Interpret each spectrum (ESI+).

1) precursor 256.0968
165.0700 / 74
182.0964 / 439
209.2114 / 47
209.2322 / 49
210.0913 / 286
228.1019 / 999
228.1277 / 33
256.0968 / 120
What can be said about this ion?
C15H14NO3+; most likely C15H13NO3 as [M+H]+. No structure assigned. Estimated probability 0.79. Eluted at 720 s. Collision energy 30.
Ranked candidates for C15H13NO3 [M+H]+: O=Cc1ccc2n1C(Cc1ccccc1)C(=O)OC2: 0.31 | none of these: 0.69
Assigned peaks: 165.0700 C13H9+ loss of C2H5NO3 | 182.0964 C13H12N+ loss of C2H2O3 | 210.0913 C14H12NO+ loss of CH2O2 | 228.1019 C14H14NO2+ loss of CO | 256.0968 precursor

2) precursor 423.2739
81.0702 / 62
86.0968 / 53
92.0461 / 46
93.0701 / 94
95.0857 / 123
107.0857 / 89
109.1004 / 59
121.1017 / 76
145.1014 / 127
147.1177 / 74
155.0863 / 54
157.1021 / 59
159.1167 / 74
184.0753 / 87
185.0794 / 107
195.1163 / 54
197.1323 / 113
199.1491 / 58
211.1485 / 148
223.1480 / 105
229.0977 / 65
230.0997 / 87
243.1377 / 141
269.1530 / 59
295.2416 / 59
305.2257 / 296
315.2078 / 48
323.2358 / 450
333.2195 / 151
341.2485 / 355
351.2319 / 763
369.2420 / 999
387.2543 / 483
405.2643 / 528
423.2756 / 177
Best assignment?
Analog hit: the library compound | CCC(CO)OC(=O)CCC(C)C1CCC2C3C(=O)CC4CC(O)CCC4(C)C3CC(=O)C12C | [M+H]+ | delta -54.0470 | -C4H6. So [M+H]+ of C24H38O6. The link is tentative. Eluted at 730 s. Collision energy 30.
Assigned peaks: 93.0701 C7H9+ | 95.0857 C7H11+ | 107.0857 C8H11+ | 145.1014 C11H13+ | 147.1177 C11H15+ | 155.0863 C12H11+ | 157.1021 C12H13+ | 159.1167 C12H15+ | 195.1163 C15H15+ | 197.1323 C15H17+ | 199.1491 C15H19+ | 211.1485 C16H19+ | 223.1480 C17H19+ | 305.2257 C23H29+ loss of CH10O6 | 341.2485 C23H33O2+ loss of CH6O4 | 351.2319 C24H31O2+ loss of H8O4 | 369.2420 C24H33O3+ loss of 3 H2O | 387.2543 C24H35O4+ loss of 2 H2O | 405.2643 C24H37O5+ loss of H2O | 423.2756 precursor

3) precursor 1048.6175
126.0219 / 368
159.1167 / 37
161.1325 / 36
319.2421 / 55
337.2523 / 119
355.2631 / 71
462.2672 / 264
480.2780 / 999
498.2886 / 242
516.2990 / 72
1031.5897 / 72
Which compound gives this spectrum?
Composition C52H94N3O14S2+; not identified further. Another ion of the same compound would help confirm this. Estimated probability 0.98. Eluted at 727 s. Collision energy 30.
Assigned peaks: 126.0219 C2H8NO3S+ | 355.2631 C24H35O2+ | 480.2780 C26H42NO5S+ | 498.2886 C26H44NO6S+ | 516.2990 C26H46NO7S+ | 1031.5897 C52H91N2O14S2+ loss of NH3

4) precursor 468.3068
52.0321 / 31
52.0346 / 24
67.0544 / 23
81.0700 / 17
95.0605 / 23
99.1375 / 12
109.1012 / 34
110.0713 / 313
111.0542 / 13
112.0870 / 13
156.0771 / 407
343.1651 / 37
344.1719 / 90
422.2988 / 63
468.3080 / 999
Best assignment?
C24H42N3O6+; most likely C24H41N3O6 as [M+H]+. No structure assigned. Likely class: Carboxylic acids and derivatives. Estimated probability 0.92. Eluted at 731 s. Collision energy 30.
Assigned peaks: 67.0544 C5H7+ | 81.0700 C6H9+ | 95.0605 C5H7N2+ | 109.1012 C8H13+ | 110.0713 C5H8N3+ | 156.0771 C6H10N3O2+ | 468.3080 precursor

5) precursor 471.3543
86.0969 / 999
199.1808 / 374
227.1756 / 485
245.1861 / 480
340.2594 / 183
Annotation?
C24H47N4O5+; most likely C24H46N4O5 as [M+H]+. No structure assigned. Estimated probability 0.99. Eluted at 727 s. Collision energy 30.
Assigned peaks: 86.0969 C5H12N+ | 199.1808 C11H23N2O+ | 227.1756 C12H23N2O2+ | 245.1861 C12H25N2O3+ | 340.2594 C18H34N3O3+ loss of C6H13NO2

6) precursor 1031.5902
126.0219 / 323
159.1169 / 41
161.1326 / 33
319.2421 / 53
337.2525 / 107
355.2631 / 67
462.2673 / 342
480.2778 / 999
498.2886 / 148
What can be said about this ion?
Composition C52H91N2O14S2+; not identified further. Likely class: Steroids and steroid derivatives. Estimated probability 1.00. Eluted at 728 s. Collision energy 30.
Ranked candidates for C26H45NO7S [2M+H]+: taurohyocholic acid, CC(CCC(=O)NCCS(=O)(=O)O)C1CCC2C3C(O)C(O)C4CC(O)CCC4(C)C3CCC12C: 0.30 | none of these: 0.70
Assigned peaks: 126.0219 C2H8NO3S+ | 159.1169 C12H15+ | 355.2631 C24H35O2+ | 462.2673 C26H40NO4S+ | 480.2778 C26H42NO5S+ | 498.2886 C26H44NO6S+

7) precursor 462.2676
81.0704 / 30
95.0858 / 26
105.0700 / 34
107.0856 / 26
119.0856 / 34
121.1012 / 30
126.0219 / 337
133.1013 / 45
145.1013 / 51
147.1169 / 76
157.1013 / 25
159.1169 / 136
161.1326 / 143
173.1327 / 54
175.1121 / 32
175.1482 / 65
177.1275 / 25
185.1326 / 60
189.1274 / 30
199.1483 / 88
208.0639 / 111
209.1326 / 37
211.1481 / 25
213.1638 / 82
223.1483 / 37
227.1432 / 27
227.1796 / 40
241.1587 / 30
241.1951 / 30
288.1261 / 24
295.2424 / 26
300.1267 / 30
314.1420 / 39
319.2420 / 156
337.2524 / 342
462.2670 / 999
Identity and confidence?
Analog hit: taurohyocholic acid | CC(CCC(=O)NCCS(=O)(=O)O)C1CCC2C3C(O)C(O)C4CC(O)CCC4(C)C3CCC12C | [M+H-2H2O]+ | delta -18.0106 | -H2O. That gives C26H40NO4S+. The scaffold is a hypothesis. Possibly an in-source product of scan 3. Eluted at 727 s. Collision energy 30.
Assigned peaks: 105.0700 C8H9+ | 119.0856 C9H11+ | 126.0219 C2H8NO3S+ | 133.1013 C10H13+ | 145.1013 C11H13+ | 147.1169 C11H15+ | 157.1013 C12H13+ | 159.1169 C12H15+ | 161.1326 C12H17+ | 173.1327 C13H17+ | 175.1121 C12H15O+ | 175.1482 C13H19+ | 177.1275 C12H17O+ | 185.1326 C14H17+ | 189.1274 C13H17O+ | 199.1483 C15H19+ | 208.0639 C7H14NO4S+ | 209.1326 C16H17+ | 211.1481 C16H19+ | 213.1638 C16H21+ | 223.1483 C17H19+ | 227.1432 C16H19O+ | 227.1796 C17H23+ | 241.1587 C17H21O+ | 241.1951 C18H25+ | 288.1261 C13H22NO4S+ loss of C13H18 | 300.1267 C14H22NO4S+ loss of C12H18 | 314.1420 C15H24NO4S+ loss of C11H16 | 319.2420 C24H31+ loss of C2H9NO4S | 337.2524 C24H33O+ loss of C2H7NO3S | 462.2670 precursor

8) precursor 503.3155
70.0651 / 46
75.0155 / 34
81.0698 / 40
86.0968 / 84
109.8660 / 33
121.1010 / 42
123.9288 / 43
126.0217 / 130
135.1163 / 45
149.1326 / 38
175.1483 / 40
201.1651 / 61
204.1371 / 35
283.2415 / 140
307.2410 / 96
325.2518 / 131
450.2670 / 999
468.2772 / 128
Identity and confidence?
[M+NH4]+ of C25H43NO6S: CC(CC(=O)NCCS(=O)(=O)O)C1CCC2C3C(O)CC4CC(O)CCC4(C)C3CCC12C, or an isomer much like it. Estimated probability 0.92. Eluted at 721 s. Collision energy 30.
Ranked candidates for C25H43NO6S [M+NH4]+: CC(CC(=O)NCCS(=O)(=O)O)C1CCC2C3C(O)CC4CC(O)CCC4(C)C3CCC12C: 0.42 | CC(CC(=O)NCCS(=O)(=O)O)C1CCC2C1C(C)CC1C2C(O)CC2CC(O)CCC21C: 0.12 | CC12CCC(O)CC1CCC1C2CC(O)C2(C)C(CCCC(=O)NCCS(=O)(=O)O)CCC12: 0.06 | none of these: 0.40
Assigned peaks: 70.0651 C4H8N+ | 81.0698 C6H9+ | 86.0968 C5H12N+ | 121.1010 C9H13+ | 126.0217 C2H8NO3S+ | 135.1163 C10H15+ | 175.1483 C13H19+ | 307.2410 C15H35N2O2S+ loss of C10H12O4 | 325.2518 C23H33O+ loss of C2H14N2O5S | 450.2670 C25H40NO4S+ loss of 2 H2O + NH3 | 468.2772 C25H42NO5S+ loss of H2O + NH3

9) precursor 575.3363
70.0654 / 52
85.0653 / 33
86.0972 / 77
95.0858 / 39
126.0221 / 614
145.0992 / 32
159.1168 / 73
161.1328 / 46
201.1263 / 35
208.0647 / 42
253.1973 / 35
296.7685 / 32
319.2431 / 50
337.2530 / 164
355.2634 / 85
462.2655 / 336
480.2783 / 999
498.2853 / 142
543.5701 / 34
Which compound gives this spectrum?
C28H51N2O8S+; most likely C28H47NO8S as [M+NH4]+. No structure assigned. Likely class: Steroids and steroid derivatives. Estimated probability 0.98. Eluted at 727 s. Collision energy 30.
Assigned peaks: 70.0654 C4H8N+ | 86.0972 C5H12N+ | 126.0221 C2H8NO3S+ | 159.1168 C12H15+ | 161.1328 C12H17+ | 208.0647 C7H14NO4S+ | 337.2530 C16H37N2O3S+ | 480.2783 C26H42NO5S+ loss of C2H9NO3

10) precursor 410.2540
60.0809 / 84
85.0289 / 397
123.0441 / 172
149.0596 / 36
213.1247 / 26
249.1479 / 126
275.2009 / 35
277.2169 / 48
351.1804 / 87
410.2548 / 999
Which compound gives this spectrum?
[M+H]+ of CAR 15:4;O2, C22H35NO6 (rule-based lipid annotation). Eluted at 733 s. Collision energy 30.
Assigned peaks: 60.0809 C3H10N+ | 85.0289 C4H5O2+ | 123.0441 C7H7O2+ | 149.0596 C9H9O2+ | 249.1479 C15H21O3+ loss of C7H15NO3 | 275.2009 C18H27O2+ loss of C4H9NO4 | 277.2169 C18H29O2+ loss of C4H7NO4 | 351.1804 C19H27O6+ loss of C3H9N | 410.2548 precursor

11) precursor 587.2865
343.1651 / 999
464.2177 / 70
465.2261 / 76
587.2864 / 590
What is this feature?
C33H39N4O6+; most likely C33H38N4O6 as [M+H]+. No structure assigned. Likely class: Tetrapyrroles and derivatives. Estimated probability 0.99. Eluted at 729 s. Collision energy 30.
Ranked candidates for C33H38N4O6 [M+H]+: C=CC1=C(C)C(Cc2[nH]c(C=C3N=C(CC4NC(=O)C(C)=C4C=C)C(C)=C3CCC(=O)O)c(CCC(=O)O)c2C)NC1=O (in silico): 0.15 | none of these: 0.85
Assigned peaks: 343.1651 C19H23N2O4+ | 464.2177 C26H30N3O5+ loss of C7H9NO | 587.2864 precursor

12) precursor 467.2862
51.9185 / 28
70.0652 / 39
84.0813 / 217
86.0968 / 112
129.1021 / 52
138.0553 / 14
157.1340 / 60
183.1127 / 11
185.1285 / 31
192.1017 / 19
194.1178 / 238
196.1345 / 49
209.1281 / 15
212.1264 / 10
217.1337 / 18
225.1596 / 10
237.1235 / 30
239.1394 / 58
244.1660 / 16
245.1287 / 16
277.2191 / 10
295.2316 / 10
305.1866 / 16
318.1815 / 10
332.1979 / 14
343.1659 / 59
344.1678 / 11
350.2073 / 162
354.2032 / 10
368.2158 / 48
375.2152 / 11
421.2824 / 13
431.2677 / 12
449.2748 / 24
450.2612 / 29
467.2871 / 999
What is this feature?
Best formula C23H38N4O6 as [M+H]+; not identified further. Eluted at 726 s. Collision energy 30.
Assigned peaks: 70.0652 C4H8N+ | 84.0813 C5H10N+ | 86.0968 C5H12N+ | 129.1021 C6H13N2O+ | 138.0553 C7H8NO2+ | 157.1340 C8H17N2O+ | 183.1127 C9H15N2O2+ | 185.1285 C9H17N2O2+ | 192.1017 C11H14NO2+ | 194.1178 C11H16NO2+ | 209.1281 C11H17N2O2+ | 217.1337 C13H17N2O+ | 225.1596 C12H21N2O2+ | 237.1235 C12H17N2O3+ | 239.1394 C12H19N2O3+ | 244.1660 C11H22N3O3+ | 245.1287 C14H17N2O2+ | 305.1866 C17H25N2O3+ loss of C6H14N2O3 | 318.1815 C17H24N3O3+ loss of C6H15NO3 | 332.1979 C18H26N3O3+ loss of C5H13NO3 | 350.2073 C18H28N3O4+ loss of C5H11NO2 | 354.2032 C17H28N3O5+ loss of C6H11NO | 421.2824 C22H37N4O4+ loss of CH2O2 | 449.2748 C23H37N4O5+ loss of H2O | 450.2612 C23H36N3O6+ loss of NH3 | 467.2871 precursor

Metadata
Mass spectrometer: Thermo Q Exactive Orbitrap
Study design: Mouse intestinal contents were profiled by untargeted metabolomics to see how enterotoxigenic Bacteroides fragilis and its toxin BFT change the gut metabolome.
Run details: run type: pooled QC; material: Feces; chromatography: Reversed phase; Thermo Hypersil GOLD aQ (100 x 2.1mm,1.9um)
Title: An anaerobic pathogen operates oxidative metabolism to colonize the inflamed intestine
